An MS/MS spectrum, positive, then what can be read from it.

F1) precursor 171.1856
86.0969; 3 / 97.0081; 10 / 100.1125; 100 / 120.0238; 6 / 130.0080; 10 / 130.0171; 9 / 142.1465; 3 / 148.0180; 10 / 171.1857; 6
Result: The ion is C10H23N2+. RT = 0.5 min.
Fragment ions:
100.1125: C6H14N+ (C4H9N lost)
171.1857: precursor

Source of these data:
Source given for the study: environmental samples
Acquired on: Q Exactive
Study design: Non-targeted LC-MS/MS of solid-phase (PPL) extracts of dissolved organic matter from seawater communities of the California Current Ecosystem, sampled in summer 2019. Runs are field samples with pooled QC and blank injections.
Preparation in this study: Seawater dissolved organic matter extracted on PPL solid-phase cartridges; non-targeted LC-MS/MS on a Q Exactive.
Sample: setting: California Current Ecosystem, summer 2019; extract: PPL solid-phase extraction; material: seawater dissolved organic matter, PPL extract
Dataset: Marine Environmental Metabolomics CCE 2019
